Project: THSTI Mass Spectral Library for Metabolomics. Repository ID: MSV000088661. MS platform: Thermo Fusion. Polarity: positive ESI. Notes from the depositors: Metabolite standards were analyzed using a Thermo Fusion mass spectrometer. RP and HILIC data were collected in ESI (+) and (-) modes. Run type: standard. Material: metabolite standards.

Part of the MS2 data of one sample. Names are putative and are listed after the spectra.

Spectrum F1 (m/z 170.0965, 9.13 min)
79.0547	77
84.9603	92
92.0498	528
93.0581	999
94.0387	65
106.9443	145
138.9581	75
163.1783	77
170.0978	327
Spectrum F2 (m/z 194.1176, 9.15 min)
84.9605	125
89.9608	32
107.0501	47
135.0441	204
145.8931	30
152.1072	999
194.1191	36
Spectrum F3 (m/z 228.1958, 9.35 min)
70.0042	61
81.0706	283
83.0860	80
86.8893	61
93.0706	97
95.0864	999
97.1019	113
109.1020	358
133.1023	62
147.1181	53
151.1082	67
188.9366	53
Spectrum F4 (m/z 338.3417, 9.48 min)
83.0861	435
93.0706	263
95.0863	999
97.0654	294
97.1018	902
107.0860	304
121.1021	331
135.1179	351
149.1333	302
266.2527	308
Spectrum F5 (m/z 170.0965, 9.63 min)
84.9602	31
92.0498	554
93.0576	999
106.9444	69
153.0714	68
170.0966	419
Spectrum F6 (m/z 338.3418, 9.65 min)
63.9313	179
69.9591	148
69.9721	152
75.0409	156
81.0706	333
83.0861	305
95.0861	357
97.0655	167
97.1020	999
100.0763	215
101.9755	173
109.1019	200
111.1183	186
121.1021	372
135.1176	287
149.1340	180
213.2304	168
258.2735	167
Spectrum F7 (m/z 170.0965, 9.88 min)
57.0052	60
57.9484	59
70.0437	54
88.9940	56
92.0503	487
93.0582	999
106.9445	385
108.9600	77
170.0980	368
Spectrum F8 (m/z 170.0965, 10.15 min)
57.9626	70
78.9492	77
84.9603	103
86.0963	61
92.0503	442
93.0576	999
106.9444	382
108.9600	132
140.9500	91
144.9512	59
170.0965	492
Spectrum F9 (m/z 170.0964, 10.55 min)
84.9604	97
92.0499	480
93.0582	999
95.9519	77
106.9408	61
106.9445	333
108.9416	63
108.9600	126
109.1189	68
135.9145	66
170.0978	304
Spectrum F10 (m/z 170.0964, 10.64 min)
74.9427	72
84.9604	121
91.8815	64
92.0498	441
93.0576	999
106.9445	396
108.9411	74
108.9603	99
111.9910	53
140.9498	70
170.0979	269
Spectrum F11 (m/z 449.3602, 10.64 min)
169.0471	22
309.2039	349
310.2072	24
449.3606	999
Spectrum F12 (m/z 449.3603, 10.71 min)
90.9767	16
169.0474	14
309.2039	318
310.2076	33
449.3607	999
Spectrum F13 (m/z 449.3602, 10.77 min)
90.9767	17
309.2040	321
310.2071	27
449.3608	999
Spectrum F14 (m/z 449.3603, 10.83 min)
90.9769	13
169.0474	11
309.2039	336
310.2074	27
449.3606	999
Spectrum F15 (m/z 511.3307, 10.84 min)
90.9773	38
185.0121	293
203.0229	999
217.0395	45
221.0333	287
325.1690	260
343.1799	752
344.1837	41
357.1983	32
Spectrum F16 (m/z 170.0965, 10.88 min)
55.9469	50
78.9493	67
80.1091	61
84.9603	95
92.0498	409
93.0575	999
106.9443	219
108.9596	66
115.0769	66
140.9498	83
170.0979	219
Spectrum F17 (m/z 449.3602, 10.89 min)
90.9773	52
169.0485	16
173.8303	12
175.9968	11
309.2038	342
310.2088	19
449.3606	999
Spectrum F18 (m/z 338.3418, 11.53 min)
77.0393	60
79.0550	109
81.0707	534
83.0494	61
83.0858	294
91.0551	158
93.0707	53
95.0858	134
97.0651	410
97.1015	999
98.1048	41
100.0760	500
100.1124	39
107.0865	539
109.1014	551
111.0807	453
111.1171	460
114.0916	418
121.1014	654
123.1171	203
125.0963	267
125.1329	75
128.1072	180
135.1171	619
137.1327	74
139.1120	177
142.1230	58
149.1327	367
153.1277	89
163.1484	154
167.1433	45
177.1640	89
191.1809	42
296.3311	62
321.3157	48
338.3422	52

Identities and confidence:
F1 (170.0965): Ion formula C12H12N+; adduct and structure open.
Peak assignments: 79.0547 = C6H7+ loss of C6H5N | 92.0498 = C6H6N+ loss of C6H6 | 93.0581 = C6H7N+• | 170.0978 = precursor
F2 (194.1176): Ion formula C11H16NO2+; adduct and structure open.
Peak assignments: 107.0501 = C7H7O+ loss of C4H9NO | 135.0441 = C8H7O2+ loss of C3H9N | 152.1072 = C9H14NO+ loss of C2H2O | 194.1191 = precursor
F3 (228.1958): Ion formula C13H26NO2+; adduct and structure open. (p = 1.00).
Peak assignments: 81.0706 = C6H9+ loss of C7H17NO2 | 83.0860 = C6H11+ loss of C7H15NO2 | 93.0706 = C7H9+ loss of C6H17NO2 | 95.0864 = C7H11+ loss of C6H15NO2 | 97.1019 = C7H13+ loss of C6H13NO2 | 109.1020 = C8H13+ loss of C5H13NO2
F4 (338.3417): Ion formula C22H44NO+; adduct and structure open. (p = 1.00).
Peak assignments: 83.0861 = C6H11+ | 93.0706 = C7H9+ | 95.0863 = C7H11+ | 97.0654 = C6H9O+ | 97.1018 = C7H13+ | 107.0860 = C8H11+ | 121.1021 = C9H13+ | 149.1333 = C11H17+ loss of C11H27NO
F5 (170.0965): Ion formula C12H12N+; adduct and structure open. Class: Benzene and substituted derivatives.
Peak assignments: 92.0498 = C6H6N+ loss of C6H6 | 93.0576 = C6H7N+• | 170.0966 = precursor
F6 (338.3418): Ion C22H44NO+, likely [M+H]+ of C22H43NO; structure open.
Peak assignments: 81.0706 = C6H9+ | 83.0861 = C6H11+ | 95.0861 = C7H11+ | 97.0655 = C6H9O+ | 97.1020 = C7H13+ | 100.0763 = C5H10NO+ | 109.1019 = C8H13+ | 121.1021 = C9H13+ | 135.1176 = C10H15+
F7 (170.0965): Ion formula C12H12N+; adduct and structure open. (p = 1.00).
Peak assignments: 92.0503 = C6H6N+ loss of C6H6 | 93.0582 = C6H7N+• | 170.0980 = precursor
F8 (170.0965): Ion formula C12H12N+; adduct and structure open.
Peak assignments: 92.0503 = C6H6N+ loss of C6H6 | 93.0576 = C6H7N+• | 170.0965 = precursor
F9 (170.0964): Ion formula C12H12N+; adduct and structure open. (p = 1.00).
Peak assignments: 92.0499 = C6H6N+ loss of C6H6 | 93.0582 = C6H7N+• | 170.0978 = precursor
F10 (170.0964): Ion formula C12H12N+; adduct and structure open. (p = 1.00).
Peak assignments: 92.0498 = C6H6N+ loss of C6H6 | 93.0576 = C6H7N+• | 170.0979 = precursor
F11 (449.3602): Ion C26H50NaO4+, likely [M+Na]+ of C26H50O4; structure open.
Peak assignments: 169.0471 = C6H10NaO4+ | 309.2039 = C16H30NaO4+ loss of C10H20 | 449.3606 = precursor
Candidates for C26H50O4 [M+Na]+, with the chance of each: bis(8-methylnonyl) hexanedioate, CC(C)CCCCCCCOC(=O)CCCCC(=O)OCCCCCCCC(C)C, p=24% | bis(2-propylheptyl) hexanedioate, CCCCCC(CCC)COC(=O)CCCCC(=O)OCC(CCC)CCCCC, p=13% | bis(2-ethyloctyl) hexanedioate, CCCCCCC(CC)COC(=O)CCCCC(=O)OCC(CC)CCCCCC, p=5% | bis(5-methyl-2-propan-2-ylhexyl) hexanedioate, CC(C)CCC(COC(=O)CCCCC(=O)OCC(CCC(C)C)C(C)C)C(C)C, p=4% | not listed, p=54%
F12 (449.3603): Ion C26H50NaO4+, likely [M+Na]+ of C26H50O4; structure open.
Peak assignments: 169.0474 = C6H10NaO4+ | 309.2039 = C16H30NaO4+ loss of C10H20 | 449.3607 = precursor
Candidates for C26H50O4 [M+Na]+, with the chance of each: bis(8-methylnonyl) hexanedioate, CC(C)CCCCCCCOC(=O)CCCCC(=O)OCCCCCCCC(C)C, p=24% | bis(2-propylheptyl) hexanedioate, CCCCCC(CCC)COC(=O)CCCCC(=O)OCC(CCC)CCCCC, p=13% | bis(2-ethyloctyl) hexanedioate, CCCCCCC(CC)COC(=O)CCCCC(=O)OCC(CC)CCCCCC, p=5% | bis(5-methyl-2-propan-2-ylhexyl) hexanedioate, CC(C)CCC(COC(=O)CCCCC(=O)OCC(CCC(C)C)C(C)C)C(C)C, p=4% | not listed, p=54%
F13 (449.3602): Ion C26H50NaO4+, likely [M+Na]+ of C26H50O4; structure open. (p = 0.99).
Peak assignments: 309.2040 = C16H30NaO4+ loss of C10H20 | 449.3608 = precursor
Candidates for C26H50O4 [M+Na]+, with the chance of each: bis(8-methylnonyl) hexanedioate, CC(C)CCCCCCCOC(=O)CCCCC(=O)OCCCCCCCC(C)C, p=24% | bis(2-propylheptyl) hexanedioate, CCCCCC(CCC)COC(=O)CCCCC(=O)OCC(CCC)CCCCC, p=13% | bis(2-ethyloctyl) hexanedioate, CCCCCCC(CC)COC(=O)CCCCC(=O)OCC(CC)CCCCCC, p=5% | bis(5-methyl-2-propan-2-ylhexyl) hexanedioate, CC(C)CCC(COC(=O)CCCCC(=O)OCC(CCC(C)C)C(C)C)C(C)C, p=4% | not listed, p=54%
F14 (449.3603): Ion C26H50NaO4+, likely [M+Na]+ of C26H50O4; structure open. (p = 0.99).
Peak assignments: 309.2039 = C16H30NaO4+ loss of C10H20 | 449.3606 = precursor
Candidates for C26H50O4 [M+Na]+, with the chance of each: bis(8-methylnonyl) hexanedioate, CC(C)CCCCCCCOC(=O)CCCCC(=O)OCCCCCCCC(C)C, p=24% | bis(2-propylheptyl) hexanedioate, CCCCCC(CCC)COC(=O)CCCCC(=O)OCC(CCC)CCCCC, p=13% | bis(2-ethyloctyl) hexanedioate, CCCCCCC(CC)COC(=O)CCCCC(=O)OCC(CC)CCCCCC, p=5% | bis(5-methyl-2-propan-2-ylhexyl) hexanedioate, CC(C)CCC(COC(=O)CCCCC(=O)OCC(CCC(C)C)C(C)C)C(C)C, p=4% | not listed, p=54%
F15 (511.3307): No annotation.
F16 (170.0965): Ion formula C12H12N+; adduct and structure open. Class: Benzene and substituted derivatives. (p = 1.00).
Peak assignments: 92.0498 = C6H6N+ loss of C6H6 | 93.0575 = C6H7N+• | 170.0979 = precursor
F17 (449.3602): Ion C26H50NaO4+, likely [M+Na]+ of C26H50O4; structure open. (p = 0.99).
Peak assignments: 309.2038 = C16H30NaO4+ loss of C10H20 | 449.3606 = precursor
Candidates for C26H50O4 [M+Na]+, with the chance of each: bis(8-methylnonyl) hexanedioate, CC(C)CCCCCCCOC(=O)CCCCC(=O)OCCCCCCCC(C)C, p=24% | bis(2-propylheptyl) hexanedioate, CCCCCC(CCC)COC(=O)CCCCC(=O)OCC(CCC)CCCCC, p=13% | bis(2-ethyloctyl) hexanedioate, CCCCCCC(CC)COC(=O)CCCCC(=O)OCC(CC)CCCCCC, p=5% | bis(5-methyl-2-propan-2-ylhexyl) hexanedioate, CC(C)CCC(COC(=O)CCCCC(=O)OCC(CCC(C)C)C(C)C)C(C)C, p=4% | not listed, p=54%
F18 (338.3418): Tentative: FA 22:1 amide (C22H43NO, [M+H]+). Double-bond position and branching are not determined.
Peak assignments: 81.0707 = C6H9+ | 83.0858 = C6H11+ | 93.0707 = C7H9+ | 95.0858 = C7H11+ | 97.0651 = C6H9O+ | 97.1015 = C7H13+ | 100.0760 = C5H10NO+ | 107.0865 = C8H11+ | 109.1014 = C8H13+ | 111.0807 = C7H11O+ | 111.1171 = C8H15+ | 114.0916 = C6H12NO+ | 121.1014 = C9H13+ | 123.1171 = C9H15+ | 125.0963 = C8H13O+ | 125.1329 = C9H17+ | 128.1072 = C7H14NO+ | 135.1171 = C10H15+ | 137.1327 = C10H17+ | 139.1120 = C9H15O+ loss of C13H29N | 142.1230 = C8H16NO+ loss of C14H28 | 149.1327 = C11H17+ loss of C11H27NO | 153.1277 = C10H17O+ loss of C12H27N | 163.1484 = C12H19+ loss of C10H25NO | 167.1433 = C11H19O+ loss of C11H25N | 177.1640 = C13H21+ loss of C9H23NO | 321.3157 = C22H41O+ loss of NH3 | 338.3422 = precursor
